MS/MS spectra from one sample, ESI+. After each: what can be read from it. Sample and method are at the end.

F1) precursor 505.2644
57.0342 2
61.0291 2
69.0341 2
73.0289 15 C3H5O2+
85.0288 9 C4H5O2+
85.0654 1
93.0703 2
95.0494 1
95.0859 2
97.0287 6 C5H5O2+
99.0807 31 C6H11O+
107.0857 2
109.1013 3
115.0390 10 C5H7O3+
121.1011 2
123.1171 1
127.0389 5 C6H7O3+
133.0494 10 C5H9O4+
135.1167 6 C10H15+
137.0962 2
145.0494 7 C6H9O4+
155.1064 13 C9H15O2+
163.0599 1
165.1637 1
175.1481 3
193.1585 15 C13H21O+
211.1689 100 C13H23O2+
505.2663 2 C24H41O11+ (precursor)
Composition C24H41O11+; not identified further. tR 266 s.

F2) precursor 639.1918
85.0288 5 C4H5O2+
103.0393 2
315.0856 2
327.0856 56 C18H15O6+
353.1022 2
357.0962 100 C19H17O7+
367.1168 5 C21H19O6+
381.0961 44 C21H17O7+
393.0963 15
395.1122 4
405.0960 7
411.1068 25 C22H19O8+
423.1066 21
441.1174 25 C23H21O9+
459.1279 19 C23H23O10+
Ion C29H35O16+, likely [M+H]+ of C29H34O16; structure open. Class: Flavonoids. tR 266 s.

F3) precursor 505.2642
57.0342 2
61.0292 2
69.0344 2
73.0290 15 C3H5O2+
85.0289 8 C4H5O2+
93.0704 2
95.0862 2
97.0286 7 C5H5O2+
99.0807 30 C6H11O+
107.0862 2
109.1016 3
115.0391 9 C5H7O3+
121.1020 2
123.1170 2
127.0390 4 C6H7O3+
131.0492 2
133.0495 9 C5H9O4+
133.1018 2
135.1167 7 C10H15+
137.0601 1
145.0492 6 C6H9O4+
155.1064 12 C9H15O2+
165.1644 1
175.1483 3
177.0552 1
193.1586 16 C13H21O+
207.0658 2
211.1690 100 C13H23O2+
Composition C24H41O11+; not identified further. tR 267 s.

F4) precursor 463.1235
85.0288 2 C4H5O2+
103.0390 1
127.0390 1
128.0427 1
145.0491 2 C6H9O4+
146.0526 1
163.0600 1
164.0632 1
207.0648 1
208.0678 1
301.0701 1
313.0701 40 C17H13O6+
339.0865 2 C19H15O6+
343.0806 21 C18H15O7+
353.1001 4
363.0896 1
367.0806 21 C20H15O7+
379.0805 3 C21H15O7+
381.0963 2 C21H17O7+
391.0806 6 C22H15O7+
397.0907 9 C21H17O8+
409.0913 12 C22H17O8+
427.0431 1
427.1017 12 C22H19O9+
445.1114 4
463.1227 100 C22H23O11+ (precursor)
Composition C22H23O11+; not identified further. Class: Flavonoids. tR 267 s.

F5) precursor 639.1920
85.0288 5
103.0392 3 C4H7O3+
127.0392 1 C6H7O3+
145.0493 1 C6H9O4+
315.0853 2 C17H15O6+
327.0857 69 C18H15O6+
353.1010 2 C20H17O6+
357.0962 100 C19H17O7+
367.1170 5 C21H19O6+
381.0961 48 C21H17O7+
393.0961 17
395.1118 4 C22H19O7+
405.0962 7
411.1067 28 C22H19O8+
423.1065 25
441.1175 29 C23H21O9+
459.1278 20 C23H23O10+
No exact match. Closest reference: Anomaloflavone, COc1ccc(-c2cc(=O)c3c(O)c(C4OC(CO)C(O)C(OC5OC(CO)C(O)C(O)C5O)C4O)c(O)cc3o2)cc1 ([M+H]+ 609.1814), shifted by +30.0106 (+CH2O). Formula C29H34O16, [M+H]+. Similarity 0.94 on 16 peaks. tR 267 s.

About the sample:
Source: Iris sibirica
Acquired on: Orbitrap Fusion
Material: leaf
Setting: botanical garden, adult live plants
Title: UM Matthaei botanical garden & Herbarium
